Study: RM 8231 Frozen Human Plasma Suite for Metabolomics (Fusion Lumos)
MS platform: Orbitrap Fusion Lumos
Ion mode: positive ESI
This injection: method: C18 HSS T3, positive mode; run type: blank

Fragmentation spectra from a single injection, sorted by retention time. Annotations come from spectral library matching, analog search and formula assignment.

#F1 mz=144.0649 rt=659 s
strong (>30%): 56.0490 [C3H6N+ (C3H4O3 lost)] 69.0692 [C5H9+ (CHNO3 lost)] 70.0645 [C4H8N+ (C2H2O3 lost)] 88.0385 [C3H6NO2+ (C3H4O lost)] 98.0592 [C5H8NO+ (CH2O2 lost)] 98.0955 144.0648 [C6H10NO3+ (precursor)]
medium (5-30%): 53.0381 [C4H5+ (C2H5NO3 lost)] 55.0538 [C4H7+ (C2H3NO3 lost)] 68.0490 [C4H6N+ (C2H4O3 lost)] 81.0329 [C5H5O+ (CH5NO2 lost)] 84.0436 [C4H6NO+ (C2H4O2 lost)] 84.9589 86.0593 [C4H8NO+ (C2H2O2 lost)] 86.0957 96.0435 [C5H6NO+ (CH4O2 lost)] 115.0533 116.0614 116.1062 116.9711 126.0542 [C6H8NO2+ (H2O lost)] 129.9947
Which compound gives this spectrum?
Ion formula C6H10NO3+; adduct and structure open.

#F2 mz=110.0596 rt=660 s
strong (>30%): 110.0591 [C6H8NO+ (precursor)]
medium (5-30%): 55.0538 [C4H7+ (C2HNO lost)] 56.0490 [C3H6N+ (C3H2O lost)] 59.9297 65.0380 [C5H5+ (CH3NO lost)] 67.0411 67.0536 [C5H7+ (HNCO lost)] 80.0488 [C5H6N+ (CH2O lost)] 82.0406 82.0644 [C5H8N+ (CO lost)] 92.0485 [C6H6N+ (H2O lost)] 96.0436 [C5H6NO+ (CH2 lost)]
weak (<5%): 53.0382 [C4H5+ (C2H3NO lost)] 55.0287 59.9401 68.0490 [C4H6N+ (C2H2O lost)] 80.0572 81.0326 [C5H5O+ (CH3N lost)] 83.0599 93.0442 95.0357 [C5H5NO+•] 95.0434
What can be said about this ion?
Ion C6H8NO+, likely [M+H]+ of C6H7NO; structure open.

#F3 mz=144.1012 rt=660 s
strong (>30%): 56.0490 [C3H6N+ (C4H8O2 lost)] 69.0693 [C5H9+ (C2H5NO2 lost)] 70.0645 [C4H8N+ (C3H6O2 lost)] 84.0436 [C4H6NO+ (C3H8O lost)] 88.0386 [C3H6NO2+ (C4H8 lost)] 98.0592 [C5H8NO+ (C2H6O lost)] 98.0956 [C6H12N+ (CH2O2 lost)]
medium (5-30%): 53.0382 [C4H5+ (C3H9NO2 lost)] 55.0538 [C4H7+ (C3H7NO2 lost)] 56.9644 84.0800 [C5H10N+ (C2H4O2 lost)] 84.9589 86.0596 [C4H8NO+ (C3H6O lost)] 86.0955 [C5H12N+ (C2H2O2 lost)] 96.0436 [C5H6NO+ (C2H8O lost)] 111.9844 115.0533 116.0610 116.1063 [C6H14NO+ (CO lost)] 126.0540 129.9949 144.1009 [C7H14NO2+ (precursor)]
What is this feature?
Ion formula C7H14NO2+; adduct and structure open.

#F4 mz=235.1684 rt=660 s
strong (>30%): 57.0694 [C4H9+ (C11H14O2 lost)] 179.1056 [C11H15O2+ (C4H8 lost)] 235.1682 [C15H23O2+ (precursor)]
medium (5-30%): 56.9644 67.0536 [C5H7+ (C10H16O2 lost)] 81.0692 [C6H9+ (C9H14O2 lost)] 84.9591 95.0850 [C7H11+ (C8H12O2 lost)] 109.1010 [C8H13+ (C7H10O2 lost)] 119.0848 [C9H11+ (C6H12O2 lost)] 123.1153 [C9H15+ (C6H8O2 lost)]
weak (<5%): 55.0537 [C4H7+ (C11H16O2 lost)] 69.0694 [C5H9+ (C10H14O2 lost)] 79.0538 [C6H7+ (C9H16O2 lost)] 91.0534 [C7H7+ (C8H16O2 lost)] 121.1004 [C9H13+ (C6H10O2 lost)] 123.0430 [C7H7O2+ (C8H16 lost)] 133.1006 [C10H13+ (C5H10O2 lost)]
What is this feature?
Ion formula C15H23O2+; adduct and structure open.

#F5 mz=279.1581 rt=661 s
strong (>30%): 84.9590 149.0224 [C8H5O3+ (C8H18O lost)]
medium (5-30%): 56.9643 57.0694 [C4H9+] 67.0536 [C5H7+] 71.0849 [C5H11+] 81.0692 [C6H9+ (C10H14O4 lost)] 93.0691 [C7H9+ (C9H14O4 lost)] 95.0848 [C7H11+ (C9H12O4 lost)] 98.9745 109.1003 [C8H13+ (C8H10O4 lost)] 112.9902 121.1005 [C9H13+ (C7H10O4 lost)] 131.0005 158.9269 173.0114 176.9372 219.0543 232.9274 237.0264 250.9381 251.9501
Annotation?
Ion formula C16H23O4+; adduct and structure open. Class: Benzene and substituted derivatives.
Ranked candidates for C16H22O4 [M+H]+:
Octyl hydrogen phthalate, CCCCCCCCOC(=O)c1ccccc1C(=O)O (7%)
MEHP, CCCCC(CC)COC(=O)c1ccccc1C(=O)O (5%)
Diisobutyl phthalate, CC(C)COC(=O)c1ccccc1C(=O)OCC(C)C (5%)
Dibutyl phthalate, CCCCOC(=O)c1ccccc1C(=O)OCCCC (4%)
none of these (79%)

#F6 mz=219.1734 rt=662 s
strong (>30%): 203.1420 [C14H19O+ (CH4 lost)] 219.1733 [C15H23O+ (precursor)]
medium (5-30%): 56.9642 67.0534 [C5H7+ (C10H16O lost)] 69.0690 [C5H9+ (C10H14O lost)] 79.0535 [C6H7+ (C9H16O lost)] 81.0690 [C6H9+ (C9H14O lost)] 84.9589 93.0691 [C7H9+ (C8H14O lost)] 95.0482 [C6H7O+ (C9H16 lost)] 105.0691 [C8H9+ (C7H14O lost)] 107.0845 [C8H11+ (C7H12O lost)] 119.0845 [C9H11+ (C6H12O lost)] 121.1002 [C9H13+ (C6H10O lost)] 133.1001 [C10H13+ (C5H10O lost)] 135.1158 [C10H15+ (C5H8O lost)] 161.1319 [C12H17+ (C3H6O lost)] 175.0008 205.0116
weak (<5%): 55.0538 [C4H7+ (C11H16O lost)] 95.0847 [C7H11+ (C8H12O lost)] 109.0996 [C8H13+ (C7H10O lost)]
Best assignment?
Ion formula C15H23O+; adduct and structure open.
Ranked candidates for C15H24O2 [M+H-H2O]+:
3,5-Di-tert-butyl-4-hydroxybenzyl alcohol, CC(C)(C)c1cc(CO)cc(C(C)(C)C)c1O (28%)
none of these (72%)

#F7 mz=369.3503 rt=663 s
strong (>30%): 69.0691 [C5H9+] 81.0689 [C6H9+] 83.0846 [C6H11+] 95.0845 [C7H11+] 109.1001 [C8H13+] 135.1155 [C10H15+] 147.1156 [C11H15+] 161.1310 [C12H17+] 369.3496 [C27H45+ (precursor)]
medium (5-30%): 57.0692 [C4H9+] 67.0535 [C5H7+] 93.0689 [C7H9+] 105.0687 [C8H9+] 107.0844 [C8H11+] 119.0844 [C9H11+] 121.1001 [C9H13+] 123.1156 [C9H15+] 133.0999 [C10H13+] 149.1312 [C11H17+] 175.1467 [C13H19+ (C14H26 lost)] 189.1623 [C14H21+ (C13H24 lost)] 215.1779 [C16H23+ (C11H22 lost)]
Annotation?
Ion formula C27H45+; adduct and structure open. Class: Steroids and steroid derivatives.

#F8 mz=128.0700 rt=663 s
strong (>30%): 70.0645 [C4H8N+ (C2H2O2 lost)] 100.0748 [C5H10NO+ (CO lost)]
medium (5-30%): 55.0538 [C4H7+ (C2H3NO2 lost)] 82.0644 [C5H8N+ (CH2O2 lost)] 128.0699 [C6H10NO2+ (precursor)]
weak (<5%): 83.0722
Identity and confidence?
Ion formula C6H10NO2+; adduct and structure open.

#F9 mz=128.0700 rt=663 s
strong (>30%): 55.0538 [C4H7+ (C2H3NO2 lost)] 84.0436 [C4H6NO+ (C2H4O lost)] 84.0800 [C5H10N+ (CO2 lost)]
medium (5-30%): 56.0490 [C3H6N+ (C3H4O2 lost)] 67.0536 [C5H7+ (CH3NO2 lost)] 70.0645 [C4H8N+ (C2H2O2 lost)] 72.0801 [C4H10N+ (C2O2 lost)] 82.0643 [C5H8N+ (CH2O2 lost)] 102.0904
weak (<5%): 57.0694 [C4H9+ (C2HNO2 lost)]
What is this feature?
Ion formula C6H10NO2+; adduct and structure open.

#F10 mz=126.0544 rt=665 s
strong (>30%): 80.0487 [C5H6N+ (CH2O2 lost)] 126.0540 [C6H8NO2+ (precursor)]
medium (5-30%): 53.0381 [C4H5+ (C2H3NO2 lost)] 55.0174 [C3H3O+ (C3H5NO lost)] 55.0538 [C4H7+ (C2HNO2 lost)] 56.0490 [C3H6N+ (C3H2O2 lost)] 56.9643 61.9272 70.0645 [C4H8N+ (C2O2 lost)] 81.0328 [C5H5O+ (CH3NO lost)] 83.0723 84.0436 [C4H6NO+ (C2H2O lost)] 84.9589 98.0593 [C5H8NO+ (CO lost)] 108.0435 [C6H6NO+ (H2O lost)]
Which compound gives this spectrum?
Ion C6H8NO2+, likely [M+H]+ of C6H7NO2; structure open.
Ranked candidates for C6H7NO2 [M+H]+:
4-Aminocatechol, Nc1ccc(O)c(O)c1 (11%)
4-iminocyclohexa-1,5-diene-1,3-diol, N=C1C=CC(O)=CC1O (4%)
3-aminobenzene-1,2-diol, Nc1cccc(O)c1O (3%)
none of these (82%)

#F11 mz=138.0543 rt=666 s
strong (>30%): 94.0278 [C5H4NO+ (C2H4O lost)] 110.0590 [C6H8NO+ (CO lost)] 138.0538 [C7H8NO2+ (precursor)]
medium (5-30%): 55.0538 [C4H7+ (C3HNO2 lost)] 56.0492 [C3H6N+ (C4H2O2 lost)] 59.9981 65.0379 [C5H5+ (C2H3NO2 lost)] 67.0538 [C5H7+ (C2HNO2 lost)] 72.9363 78.0083 80.0486 [C5H6N+ (C2H2O2 lost)] 82.0642 [C5H8N+ (C2O2 lost)] 83.0600 92.0240 [C6H4O+•] 92.0486 [C6H6N+ (CH2O2 lost)] 94.0642 [C6H8N+ (CO2 lost)] 95.0484 [C6H7O+ (HNCO lost)] 96.0191 [C5H4O2+•] 96.0434 [C5H6NO+ (C2H2O lost)] 110.0349 [C6H6O2+•] 120.0432 [C7H6NO+ (H2O lost)] 126.0542
Identity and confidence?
Ion formula C7H8NO2+; adduct and structure open.

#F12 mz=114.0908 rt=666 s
strong (>30%): 68.0488 [C4H6N+ (C2H6O lost)] 114.0903 [C6H12NO+ (precursor)]
medium (5-30%): 55.0174 [C3H3O+ (C3H9N lost)] 55.0537 [C4H7+ (C2H5NO lost)] 56.0490 [C3H6N+ (C3H6O lost)] 69.0692 [C5H9+ (CH3NO lost)] 70.0645 [C4H8N+ (C2H4O lost)] 71.0484 [C4H7O+ (C2H5N lost)] 72.0437 [C3H6NO+ (C3H6 lost)] 79.0535 [C6H7+ (H2O + NH3 lost)] 84.0800 [C5H10N+ (CH2O lost)] 86.0591 [C4H8NO+ (C2H4 lost)] 86.0705 96.0799 [C6H10N+ (H2O lost)]
weak (<5%): 51.9395 54.0335 [C3H4N+ (C3H8O lost)] 58.0283 [C2H4NO+ (C4H8 lost)] 58.0645 [C3H8N+ (C3H4O lost)] 71.0314 82.0280 96.0435 97.0108
What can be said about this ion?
Ion formula C6H12NO+; adduct and structure open.

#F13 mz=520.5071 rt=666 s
strong (>30%): 73.0461 91.0565 107.9658 167.0543 264.2668 [C18H34N+] 299.0604 300.0611 301.0581 502.4959 [C34H64NO+ (H2O lost)]
medium (5-30%): 121.1003 [C9H13+] 149.0437 168.0543 225.0416 239.0939 280.2626 281.0504 344.9756 345.9750 346.9723 360.0281 416.0351 520.5081 [C34H66NO2+ (precursor)]
Best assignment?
Lipid: Cer 18:1;O2/16:0 (C34H67NO3, [M+H-H2O]+).

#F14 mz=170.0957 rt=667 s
strong (>30%): 92.0487 [C6H6N+ (C6H6 lost)] 93.0565 [C6H7N+•] 170.0955 [C12H12N+ (precursor)]
medium (5-30%): 65.0380 [C5H5+ (C7H7N lost)] 105.9418 124.0748
weak (<5%): 101.9490 142.0851 153.0687 [C12H9+ (NH3 lost)]
Identity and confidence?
Ion formula C12H12N+; adduct and structure open. Class: Benzene and substituted derivatives.

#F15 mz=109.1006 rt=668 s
strong (>30%): 53.0381 [C4H5+ (C4H8 lost)] 65.0380 [C5H5+ (C3H8 lost)] 67.0536 [C5H7+ (C3H6 lost)] 79.0535 [C6H7+ (C2H6 lost)] 81.0692 [C6H9+ (C2H4 lost)] 94.0405 95.0483
medium (5-30%): 55.0173 55.0538 [C4H7+ (C4H6 lost)] 58.9321 59.9297 60.9376 66.0458 69.0693 [C5H9+ (C3H4 lost)] 77.0377 80.0489 81.0328 91.0534 95.0152 105.0439 107.0482 109.1003 [C8H13+ (precursor)]
Annotation?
Ion formula C8H13+; adduct and structure open. May be an in-source fragment.

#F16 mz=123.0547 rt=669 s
strong (>30%): 80.0488 [C5H6N+ (HNCO lost)] 123.0544 [C6H7N2O+ (precursor)]
medium (5-30%): 53.0382 [C4H5+ (C2H2N2O lost)] 58.9322 59.9298 67.0537 81.0692 96.0436 [C5H6NO+ (HCN lost)]
weak (<5%): 77.9401 95.0484
Annotation?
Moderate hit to Nicotinamide, NC(=O)c1cccnc1; C6H6N2O as [M+H]+. The formula is firmer than the structure. Ambiguous: Isonicotinamide (NC(=O)c1ccncc1) fits too. Compound class: Organoheterocyclic compounds > Pyridines and derivatives.

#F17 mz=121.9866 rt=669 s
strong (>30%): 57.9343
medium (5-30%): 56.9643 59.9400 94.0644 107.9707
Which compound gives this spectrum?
Unassigned.

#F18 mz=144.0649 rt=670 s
strong (>30%): 56.0490 [C3H6N+ (C3H4O3 lost)] 69.0692 [C5H9+ (CHNO3 lost)] 70.0645 [C4H8N+ (C2H2O3 lost)] 88.0385 [C3H6NO2+ (C3H4O lost)] 98.0592 [C5H8NO+ (CH2O2 lost)] 98.0956 144.0647 [C6H10NO3+ (precursor)]
medium (5-30%): 55.0538 [C4H7+ (C2H3NO3 lost)] 60.0441 [C2H6NO+ (C4H4O2 lost)] 68.0490 [C4H6N+ (C2H4O3 lost)] 81.0330 [C5H5O+ (CH5NO2 lost)] 84.0437 [C4H6NO+ (C2H4O2 lost)] 84.9590 86.0955 96.0436 [C5H6NO+ (CH4O2 lost)] 111.9841 115.0533 116.0609 116.1060 126.0541 [C6H8NO2+ (H2O lost)] 129.0683 129.9947
Identity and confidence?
Ion formula C6H10NO3+; adduct and structure open.

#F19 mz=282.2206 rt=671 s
strong (>30%): 134.0953 [C9H12N+ (C11H16 lost)] 282.2204 [C20H28N+ (precursor)]
medium (5-30%): 84.9588 211.1344 [C15H17N+•] 267.9990 268.9768
weak (<5%): 56.9641 57.0696 [C4H9+] 73.0463 91.0566 102.9693 210.1256 [C15H16N+ (C5H12 lost)] 253.9483 265.8100 267.9275 270.9924
What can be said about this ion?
Ion formula C20H28N+; adduct and structure open.
Ranked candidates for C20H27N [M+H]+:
N-phenyl-4-(2,4,4-trimethylpentan-2-yl)aniline, CC(C)(C)CC(C)(C)c1ccc(Nc2ccccc2)cc1 (15%)
DBDPA, CC(C)(C)c1ccc(Nc2ccc(C(C)(C)C)cc2)cc1 (4%)
none of these (81%)

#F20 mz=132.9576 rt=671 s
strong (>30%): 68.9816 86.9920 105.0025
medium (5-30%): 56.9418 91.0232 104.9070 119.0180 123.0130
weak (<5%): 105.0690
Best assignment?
No annotation.

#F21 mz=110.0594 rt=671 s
strong (>30%): 82.0644 [C5H8N+ (CO lost)] 110.0592 [C6H8NO+ (precursor)]
medium (5-30%): 53.0381 [C4H5+ (C2H3NO lost)] 55.0287 55.0538 [C4H7+ (C2HNO lost)] 56.0491 [C3H6N+ (C3H2O lost)] 59.9297 59.9399 65.0380 [C5H5+ (CH3NO lost)] 67.0411 80.0488 [C5H6N+ (CH2O lost)] 81.0330 [C5H5O+ (CH3N lost)] 82.0405 92.0486 [C6H6N+ (H2O lost)] 95.0356 [C5H5NO+•] 96.0435 [C5H6NO+ (CH2 lost)]
weak (<5%): 55.0175 [C3H3O+ (C3H5N lost)] 64.9962 67.0536 [C5H7+ (HNCO lost)] 68.0488 [C4H6N+ (C2H2O lost)] 78.0333 [C5H4N+ (CH4O lost)] 83.0598
What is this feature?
Ion C6H8NO+, likely [M+H]+ of C6H7NO; structure open.

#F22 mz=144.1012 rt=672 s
strong (>30%): 56.0490 [C3H6N+ (C4H8O2 lost)] 69.0692 [C5H9+ (C2H5NO2 lost)] 70.0645 [C4H8N+ (C3H6O2 lost)] 88.0385 [C3H6NO2+ (C4H8 lost)] 98.0592 [C5H8NO+ (C2H6O lost)] 98.0956 [C6H12N+ (CH2O2 lost)]
medium (5-30%): 55.0538 [C4H7+ (C3H7NO2 lost)] 60.0438 [C2H6NO+ (C5H8O lost)] 68.0490 [C4H6N+ (C3H8O2 lost)] 81.0327 [C5H5O+ (C2H9NO lost)] 84.0437 [C4H6NO+ (C3H8O lost)] 84.0802 [C5H10N+ (C2H4O2 lost)] 84.9589 86.0593 [C4H8NO+ (C3H6O lost)] 86.0957 [C5H12N+ (C2H2O2 lost)] 96.0434 [C5H6NO+ (C2H8O lost)] 115.0532 116.0610 116.1060 [C6H14NO+ (CO lost)] 126.0539 129.9947 144.1006 [C7H14NO2+ (precursor)]
Which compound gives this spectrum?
Ion formula C7H14NO2+; adduct and structure open.

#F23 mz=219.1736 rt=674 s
strong (>30%): 203.1419 [C14H19O+ (CH4 lost)] 219.1732 [C15H23O+ (precursor)]
medium (5-30%): 55.0538 [C4H7+ (C11H16O lost)] 56.9642 67.0535 [C5H7+ (C10H16O lost)] 69.0693 [C5H9+ (C10H14O lost)] 79.0533 [C6H7+ (C9H16O lost)] 81.0691 [C6H9+ (C9H14O lost)] 84.9588 91.0537 [C7H7+ (C8H16O lost)] 93.0691 [C7H9+ (C8H14O lost)] 95.0484 [C6H7O+ (C9H16 lost)] 95.0850 [C7H11+ (C8H12O lost)] 105.0692 [C8H9+ (C7H14O lost)] 107.0845 [C8H11+ (C7H12O lost)] 119.0851 [C9H11+ (C6H12O lost)] 121.1001 [C9H13+ (C6H10O lost)] 133.1007 [C10H13+ (C5H10O lost)] 135.1158 [C10H15+ (C5H8O lost)] 161.1311 [C12H17+ (C3H6O lost)] 174.9999 205.0105
What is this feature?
Ion formula C15H23O+; adduct and structure open.
Ranked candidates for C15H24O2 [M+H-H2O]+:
3,5-Di-tert-butyl-4-hydroxybenzyl alcohol, CC(C)(C)c1cc(CO)cc(C(C)(C)C)c1O (28%)
none of these (72%)

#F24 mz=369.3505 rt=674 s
strong (>30%): 69.0691 [C5H9+] 81.0690 [C6H9+] 95.0844 [C7H11+] 109.1001 [C8H13+] 135.1155 [C10H15+] 147.1155 [C11H15+] 161.1310 [C12H17+] 369.3495 [C27H45+ (precursor)]
medium (5-30%): 57.0693 [C4H9+] 67.0535 [C5H7+] 71.0847 [C5H11+] 83.0846 [C6H11+] 93.0689 [C7H9+] 97.1001 [C7H13+] 105.0687 [C8H9+] 107.0844 [C8H11+] 119.0843 [C9H11+] 121.1000 [C9H13+] 123.1156 [C9H15+] 133.0999 [C10H13+] 149.1312 [C11H17+] 175.1467 [C13H19+ (C14H26 lost)]
Which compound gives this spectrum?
Ion formula C27H45+; adduct and structure open. Class: Steroids and steroid derivatives.

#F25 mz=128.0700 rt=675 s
strong (>30%): 70.0645 [C4H8N+ (C2H2O2 lost)] 100.0749 [C5H10NO+ (CO lost)]
medium (5-30%): 55.0538 [C4H7+ (C2H3NO2 lost)] 82.0644 [C5H8N+ (CH2O2 lost)] 128.0699 [C6H10NO2+ (precursor)]
weak (<5%): 83.0722
Identity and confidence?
Ion formula C6H10NO2+; adduct and structure open.
